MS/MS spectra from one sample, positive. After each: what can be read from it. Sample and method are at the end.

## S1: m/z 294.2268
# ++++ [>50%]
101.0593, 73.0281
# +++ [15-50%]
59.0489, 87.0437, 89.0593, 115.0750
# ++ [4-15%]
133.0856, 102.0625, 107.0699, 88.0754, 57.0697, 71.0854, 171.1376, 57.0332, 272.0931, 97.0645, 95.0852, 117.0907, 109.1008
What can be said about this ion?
Likely formula C14H28O5 ([M+NH4]+, ion C14H32NO5+). Estimated probability 0.96. RT 15.5 min.
Peak assignments: 133.0856: C6H13O3+; 117.0907: C6H13O2+; 115.0750: C6H11O2+; 109.1008: C8H13+; 107.0699: C4H11O3+; 101.0593: C5H9O2+; 97.0645: C6H9O+; 95.0852: C7H11+; 89.0593: C4H9O2+; 87.0437: C4H7O2+; 73.0281: C3H5O2+; 71.0854: C5H11+; 59.0489: C3H7O+; 57.0697: C4H9+; 57.0332: C3H5O+

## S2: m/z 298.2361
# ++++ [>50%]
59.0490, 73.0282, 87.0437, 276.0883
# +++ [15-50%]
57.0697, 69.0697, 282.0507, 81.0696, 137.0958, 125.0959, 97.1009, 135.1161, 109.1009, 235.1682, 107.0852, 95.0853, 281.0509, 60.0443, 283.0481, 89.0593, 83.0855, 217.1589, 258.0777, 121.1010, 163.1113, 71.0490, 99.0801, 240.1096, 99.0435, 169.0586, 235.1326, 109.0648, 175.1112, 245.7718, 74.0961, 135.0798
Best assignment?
Composition C17H32NO3+; not identified further. Estimated probability 0.97. RT 15.6 min.
Peak assignments: 235.1682: C15H23O2+ (C2H9NO lost); 163.1113: C11H15O+; 137.0958: C9H13O+; 135.1161: C10H15+; 135.0798: C9H11O+; 125.0959: C8H13O+; 121.1010: C9H13+; 109.1009: C8H13+; 109.0648: C7H9O+; 107.0852: C8H11+; 99.0801: C6H11O+; 99.0435: C5H7O2+; 97.1009: C7H13+; 95.0853: C7H11+; 87.0437: C4H7O2+; 83.0855: C6H11+; 81.0696: C6H9+; 73.0282: C3H5O2+; 71.0490: C4H7O+; 69.0697: C5H9+; 59.0490: C3H7O+; 57.0697: C4H9+

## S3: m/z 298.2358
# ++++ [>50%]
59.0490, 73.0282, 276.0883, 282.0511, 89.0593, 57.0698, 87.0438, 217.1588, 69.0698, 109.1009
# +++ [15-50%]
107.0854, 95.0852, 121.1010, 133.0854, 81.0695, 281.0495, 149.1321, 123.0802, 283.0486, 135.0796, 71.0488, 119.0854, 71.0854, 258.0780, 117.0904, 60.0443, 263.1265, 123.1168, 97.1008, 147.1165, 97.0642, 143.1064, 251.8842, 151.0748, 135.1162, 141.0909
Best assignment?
Composition C17H32NO3+; not identified further. Estimated probability 0.97. RT 16.0 min.
Peak assignments: 217.1588: C15H21O+ (C2H11NO2 lost); 151.0748: C9H11O2+; 149.1321: C11H17+; 147.1165: C11H15+; 143.1064: C8H15O2+; 141.0909: C8H13O2+; 135.1162: C10H15+; 135.0796: C9H11O+; 123.1168: C9H15+; 123.0802: C8H11O+; 121.1010: C9H13+; 119.0854: C9H11+; 117.0904: C6H13O2+; 109.1009: C8H13+; 107.0854: C8H11+; 97.1008: C7H13+; 97.0642: C6H9O+; 95.0852: C7H11+; 87.0438: C4H7O2+; 81.0695: C6H9+; 73.0282: C3H5O2+; 71.0854: C5H11+; 71.0488: C4H7O+; 69.0698: C5H9+; 59.0490: C3H7O+; 57.0698: C4H9+

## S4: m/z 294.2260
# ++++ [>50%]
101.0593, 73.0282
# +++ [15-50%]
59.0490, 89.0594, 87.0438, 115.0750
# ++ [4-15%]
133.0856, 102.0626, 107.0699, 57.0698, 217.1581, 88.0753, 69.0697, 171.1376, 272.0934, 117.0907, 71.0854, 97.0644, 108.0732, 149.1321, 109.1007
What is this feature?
Likely formula C14H28O5 ([M+NH4]+, ion C14H32NO5+). Estimated probability 0.97. RT 16.3 min.
Peak assignments: 149.1321: C11H17+; 133.0856: C6H13O3+; 117.0907: C6H13O2+; 115.0750: C6H11O2+; 109.1007: C8H13+; 107.0699: C4H11O3+; 101.0593: C5H9O2+; 97.0644: C6H9O+; 89.0594: C4H9O2+; 87.0438: C4H7O2+; 73.0282: C3H5O2+; 71.0854: C5H11+; 69.0697: C5H9+; 59.0490: C3H7O+; 57.0698: C4H9+

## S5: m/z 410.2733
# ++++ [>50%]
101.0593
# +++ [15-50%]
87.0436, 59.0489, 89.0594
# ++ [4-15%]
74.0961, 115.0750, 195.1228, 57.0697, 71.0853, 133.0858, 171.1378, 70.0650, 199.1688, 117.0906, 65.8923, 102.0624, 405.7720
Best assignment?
Precursor ion composition C19H40NO8+; no structure assigned. RT 16.3 min.
Peak assignments: 199.1688: C12H23O2+; 195.1228: C8H19O5+; 171.1378: C10H19O2+; 133.0858: C6H13O3+; 117.0906: C6H13O2+; 115.0750: C6H11O2+; 101.0593: C5H9O2+; 89.0594: C4H9O2+; 87.0436: C4H7O2+; 71.0853: C5H11+; 59.0489: C3H7O+; 57.0697: C4H9+

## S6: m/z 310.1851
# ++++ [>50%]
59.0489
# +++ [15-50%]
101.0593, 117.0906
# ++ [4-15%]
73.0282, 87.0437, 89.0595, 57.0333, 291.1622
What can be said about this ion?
Likely formula C13H24O7 ([M+NH4]+, ion C13H28NO7+). Estimated probability 0.95. RT 16.3 min.
Peak assignments: 117.0906: C6H13O2+; 101.0593: C5H9O2+; 89.0595: C4H9O2+; 87.0437: C4H7O2+; 73.0282: C3H5O2+; 59.0489: C3H7O+; 57.0333: C3H5O+

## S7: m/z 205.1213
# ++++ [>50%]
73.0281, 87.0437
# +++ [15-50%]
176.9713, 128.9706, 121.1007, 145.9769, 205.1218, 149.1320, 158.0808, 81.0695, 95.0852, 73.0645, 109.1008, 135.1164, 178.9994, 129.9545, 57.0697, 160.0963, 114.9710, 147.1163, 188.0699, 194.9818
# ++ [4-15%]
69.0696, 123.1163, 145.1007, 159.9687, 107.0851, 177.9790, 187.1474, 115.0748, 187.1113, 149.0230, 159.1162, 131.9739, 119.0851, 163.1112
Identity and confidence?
Composition C13H17O2+; not identified further. Estimated probability 0.92. RT 16.3 min.
Peak assignments: 205.1218: C13H17O2+ (precursor); 187.1113: C13H15O+ (H2O lost); 163.1112: C11H15O+ (C2H2O lost); 159.1162: C12H15+ (CH2O2 lost); 149.1320: C11H17+ (C2O2 lost); 147.1163: C11H15+ (C2H2O2 lost); 145.1007: C11H13+ (C2H4O2 lost); 135.1164: C10H15+ (C3H2O2 lost); 123.1163: C9H15+ (C4H2O2 lost); 121.1007: C9H13+ (C4H4O2 lost); 119.0851: C9H11+ (C4H6O2 lost); 115.0748: C6H11O2+ (C7H6 lost); 109.1008: C8H13+ (C5H4O2 lost); 107.0851: C8H11+ (C5H6O2 lost); 95.0852: C7H11+; 87.0437: C4H7O2+; 81.0695: C6H9+; 73.0645: C4H9O+; 73.0281: C3H5O2+; 69.0696: C5H9+; 57.0697: C4H9+

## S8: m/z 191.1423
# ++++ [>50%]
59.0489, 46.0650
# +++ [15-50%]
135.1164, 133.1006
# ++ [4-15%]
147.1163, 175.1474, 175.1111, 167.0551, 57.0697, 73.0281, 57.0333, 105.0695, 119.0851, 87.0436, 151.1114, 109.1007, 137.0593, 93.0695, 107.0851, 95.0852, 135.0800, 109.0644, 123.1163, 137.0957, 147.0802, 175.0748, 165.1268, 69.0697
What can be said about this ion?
Composition C13H19O+; not identified further. Estimated probability 0.91. RT 16.5 min.
Peak assignments: 175.1111: C12H15O+ (CH4 lost); 165.1268: C11H17O+ (C2H2 lost); 151.1114: C10H15O+ (C3H4 lost); 147.1163: C11H15+ (C2H4O lost); 147.0802: C10H11O+ (C3H8 lost); 137.0957: C9H13O+ (C4H6 lost); 135.1164: C10H15+ (C3H4O lost); 135.0800: C9H11O+ (C4H8 lost); 133.1006: C10H13+ (C3H6O lost); 123.1163: C9H15+ (C4H4O lost); 119.0851: C9H11+ (C4H8O lost); 109.1007: C8H13+ (C5H6O lost); 109.0644: C7H9O+ (C6H10 lost); 107.0851: C8H11+ (C5H8O lost); 105.0695: C8H9+ (C5H10O lost); 95.0852: C7H11+ (C6H8O lost); 93.0695: C7H9+ (C6H10O lost); 69.0697: C5H9+; 59.0489: C3H7O+; 57.0697: C4H9+; 57.0333: C3H5O+

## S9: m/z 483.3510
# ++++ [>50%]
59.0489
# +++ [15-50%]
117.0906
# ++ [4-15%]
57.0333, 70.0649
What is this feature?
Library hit: PPG (8); C24H50O9; [M+H]+; CC(O)COC(C)COC(C)COC(C)COC(C)COC(C)COC(C)COC(C)CO. Belongs to Organic oxygen compounds > Organooxygen compounds. RT 17.3 min.
Peak assignments: 117.0906: C6H13O2+; 59.0489: C3H7O+; 57.0333: C3H5O+

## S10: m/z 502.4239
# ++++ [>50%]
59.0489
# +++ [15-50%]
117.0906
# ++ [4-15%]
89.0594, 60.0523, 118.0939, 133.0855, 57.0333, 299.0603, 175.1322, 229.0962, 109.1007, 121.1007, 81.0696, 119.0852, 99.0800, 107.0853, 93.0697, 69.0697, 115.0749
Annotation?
Likely formula C32H52O3 ([M+NH4]+, ion C32H56NO3+). Estimated probability 0.91. RT 17.4 min.
Peak assignments: 175.1322: C9H19O3+; 121.1007: C9H13+; 119.0852: C9H11+; 117.0906: C6H13O2+; 115.0749: C6H11O2+; 109.1007: C8H13+; 107.0853: C8H11+; 99.0800: C6H11O+; 93.0697: C7H9+; 81.0696: C6H9+; 69.0697: C5H9+; 59.0489: C3H7O+; 57.0333: C3H5O+

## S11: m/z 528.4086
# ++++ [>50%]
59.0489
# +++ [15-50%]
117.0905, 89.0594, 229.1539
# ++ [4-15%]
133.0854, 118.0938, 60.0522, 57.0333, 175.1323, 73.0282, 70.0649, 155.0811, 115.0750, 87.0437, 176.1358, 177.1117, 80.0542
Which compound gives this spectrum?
Likely formula C26H54O9 ([M+NH4]+, ion C26H58NO9+). Class: Organooxygen compounds. Estimated probability 0.93. RT 17.8 min.
Candidates for C26H54O9 [M+NH4]+, with the chance of each: CCOC(C)COC(C)COC(C)COC(C)COC(C)COC(C)COC(C)COC(C)CO, p=35%; CCOCC(C)OCC(C)OCC(C)OCC(C)OCC(C)OCC(C)OCC(C)OCC(C)O, p=16%; something else, p=49%
Peak assignments: 177.1117: C8H17O4+; 175.1323: C9H19O3+; 133.0854: C6H13O3+; 117.0905: C6H13O2+; 115.0750: C6H11O2+; 89.0594: C4H9O2+; 87.0437: C4H7O2+; 73.0282: C3H5O2+; 59.0489: C3H7O+; 57.0333: C3H5O+

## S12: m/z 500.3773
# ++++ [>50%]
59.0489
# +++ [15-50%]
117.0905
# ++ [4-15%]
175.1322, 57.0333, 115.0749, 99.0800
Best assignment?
[M+NH4]+ of C24H50O9: PPG (8), CC(O)COC(C)COC(C)COC(C)COC(C)COC(C)COC(C)COC(C)CO, or an isomer much like it. Class: Organooxygen compounds. Estimated probability 0.98. RT 17.9 min.
Candidates for C24H50O9 [M+NH4]+, with the chance of each: PPG (8), CC(O)COC(C)COC(C)COC(C)COC(C)COC(C)COC(C)COC(C)CO, p=36%; CC(O)COC(C)COC(C)COC(C)COCC(C)OCC(C)OCC(C)OCC(C)O, p=6%; something else, p=58%
Peak assignments: 175.1322: C9H19O3+; 117.0905: C6H13O2+; 115.0749: C6H11O2+; 99.0800: C6H11O+; 59.0489: C3H7O+; 57.0333: C3H5O+

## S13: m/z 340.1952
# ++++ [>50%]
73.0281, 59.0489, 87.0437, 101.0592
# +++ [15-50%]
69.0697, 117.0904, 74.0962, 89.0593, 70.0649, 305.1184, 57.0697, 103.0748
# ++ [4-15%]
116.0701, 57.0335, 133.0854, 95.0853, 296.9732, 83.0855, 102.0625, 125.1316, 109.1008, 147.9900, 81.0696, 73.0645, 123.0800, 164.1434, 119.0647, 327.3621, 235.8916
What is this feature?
Composition C14H30NO8+; not identified further. Estimated probability 0.97. RT 18.1 min.
Peak assignments: 164.1434: C11H18N+; 133.0854: C6H13O3+; 125.1316: C9H17+; 123.0800: C8H11O+; 117.0904: C6H13O2+; 109.1008: C8H13+; 103.0748: C5H11O2+; 101.0592: C5H9O2+; 95.0853: C7H11+; 89.0593: C4H9O2+; 87.0437: C4H7O2+; 83.0855: C6H11+; 81.0696: C6H9+; 73.0645: C4H9O+; 73.0281: C3H5O2+; 69.0697: C5H9+; 59.0489: C3H7O+; 57.0697: C4H9+; 57.0335: C3H5O+

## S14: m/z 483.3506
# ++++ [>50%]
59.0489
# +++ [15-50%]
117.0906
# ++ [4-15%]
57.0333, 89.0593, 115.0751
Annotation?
Putatively PPG (8) (C24H50O9, [M+H]+): CC(O)COC(C)COC(C)COC(C)COC(C)COC(C)COC(C)COC(C)CO Regioisomers cannot be ruled out by MS2. (Organooxygen compounds). RT 18.5 min.
Peak assignments: 117.0906: C6H13O2+; 115.0751: C6H11O2+; 59.0489: C3H7O+; 57.0333: C3H5O+

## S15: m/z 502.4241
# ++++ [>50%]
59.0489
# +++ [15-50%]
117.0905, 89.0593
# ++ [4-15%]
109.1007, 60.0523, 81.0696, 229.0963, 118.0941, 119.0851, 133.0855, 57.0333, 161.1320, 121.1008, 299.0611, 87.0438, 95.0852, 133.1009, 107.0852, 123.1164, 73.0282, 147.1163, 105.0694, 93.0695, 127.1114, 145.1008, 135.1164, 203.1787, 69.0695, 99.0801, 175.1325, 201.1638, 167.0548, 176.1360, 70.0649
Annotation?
Likely formula C32H52O3 ([M+NH4]+, ion C32H56NO3+). Estimated probability 0.91. RT 18.5 min.
Peak assignments: 203.1787: C15H23+; 201.1638: C15H21+; 175.1325: C9H19O3+; 161.1320: C12H17+; 147.1163: C11H15+; 145.1008: C11H13+; 135.1164: C10H15+; 133.1009: C10H13+; 127.1114: C8H15O+; 123.1164: C9H15+; 121.1008: C9H13+; 119.0851: C9H11+; 117.0905: C6H13O2+; 109.1007: C8H13+; 107.0852: C8H11+; 105.0694: C8H9+; 99.0801: C6H11O+; 95.0852: C7H11+; 93.0695: C7H9+; 87.0438: C4H7O2+; 81.0696: C6H9+; 73.0282: C3H5O2+; 69.0695: C5H9+; 59.0489: C3H7O+; 57.0333: C3H5O+

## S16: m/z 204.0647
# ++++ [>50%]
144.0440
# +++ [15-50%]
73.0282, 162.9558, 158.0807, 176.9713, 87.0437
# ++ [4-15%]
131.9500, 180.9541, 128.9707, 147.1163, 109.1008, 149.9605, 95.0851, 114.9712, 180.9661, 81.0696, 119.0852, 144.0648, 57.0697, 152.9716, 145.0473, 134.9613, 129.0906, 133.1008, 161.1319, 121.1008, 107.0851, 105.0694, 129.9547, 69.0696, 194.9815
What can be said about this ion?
Likely formula C11H9NO3 ([M+H]+, ion C11H10NO3+). Estimated probability 0.98. RT 18.6 min.
Peak assignments: 144.0440: C9H6NO+ (C2H4O2 lost); 105.0694: C8H9+ (C3HNO3 lost); 73.0282: C3H5O2+

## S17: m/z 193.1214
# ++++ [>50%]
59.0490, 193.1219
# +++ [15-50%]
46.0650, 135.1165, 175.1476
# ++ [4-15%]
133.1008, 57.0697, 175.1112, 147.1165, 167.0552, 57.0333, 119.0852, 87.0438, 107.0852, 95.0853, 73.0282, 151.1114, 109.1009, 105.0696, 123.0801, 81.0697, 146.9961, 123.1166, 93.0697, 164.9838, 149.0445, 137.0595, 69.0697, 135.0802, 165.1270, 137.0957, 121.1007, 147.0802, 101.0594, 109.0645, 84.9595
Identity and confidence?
Composition C12H17O2+; not identified further. Estimated probability 1.00. RT 18.7 min.
Peak assignments: 193.1219: C12H17O2+ (precursor); 175.1112: C12H15O+ (H2O lost); 165.1270: C11H17O+ (CO lost); 151.1114: C10H15O+ (C2H2O lost); 147.1165: C11H15+ (CH2O2 lost); 147.0802: C10H11O+ (C2H6O lost); 137.0957: C9H13O+ (C3H4O lost); 137.0595: C8H9O2+ (C4H8 lost); 135.1165: C10H15+ (C2H2O2 lost); 135.0802: C9H11O+ (C3H6O lost); 133.1008: C10H13+ (C2H4O2 lost); 123.1166: C9H15+ (C3H2O2 lost); 123.0801: C8H11O+ (C4H6O lost); 121.1007: C9H13+ (C3H4O2 lost); 119.0852: C9H11+ (C3H6O2 lost); 109.1009: C8H13+ (C4H4O2 lost); 109.0645: C7H9O+ (C5H8O lost); 107.0852: C8H11+ (C4H6O2 lost); 105.0696: C8H9+ (C4H8O2 lost); 101.0594: C5H9O2+ (C7H8 lost); 95.0853: C7H11+ (C5H6O2 lost); 93.0697: C7H9+; 87.0438: C4H7O2+; 81.0697: C6H9+; 73.0282: C3H5O2+; 69.0697: C5H9+; 59.0490: C3H7O+; 57.0697: C4H9+; 57.0333: C3H5O+

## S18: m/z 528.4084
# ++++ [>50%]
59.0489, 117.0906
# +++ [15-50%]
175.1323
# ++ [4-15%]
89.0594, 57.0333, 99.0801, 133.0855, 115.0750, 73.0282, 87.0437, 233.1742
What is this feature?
Likely formula C26H54O9 ([M+NH4]+, ion C26H58NO9+). Class: Organooxygen compounds. Estimated probability 0.93. RT 18.9 min.
Candidates for C26H54O9 [M+NH4]+, with the chance of each: CCOC(C)COC(C)COC(C)COC(C)COC(C)COC(C)COC(C)COC(C)CO, p=19%; CCOCC(C)OCC(C)OCC(C)OCC(C)OCC(C)OCC(C)OCC(C)OCC(C)O, p=19%; something else, p=62%
Peak assignments: 233.1742: C12H25O4+; 175.1323: C9H19O3+; 133.0855: C6H13O3+; 117.0906: C6H13O2+; 115.0750: C6H11O2+; 99.0801: C6H11O+; 89.0594: C4H9O2+; 87.0437: C4H7O2+; 73.0282: C3H5O2+; 59.0489: C3H7O+; 57.0333: C3H5O+

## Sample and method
Source: Archangium primigenium
MS platform: Orbitrap Fusion
This injection: method: Orbitrap Fusion
Dataset: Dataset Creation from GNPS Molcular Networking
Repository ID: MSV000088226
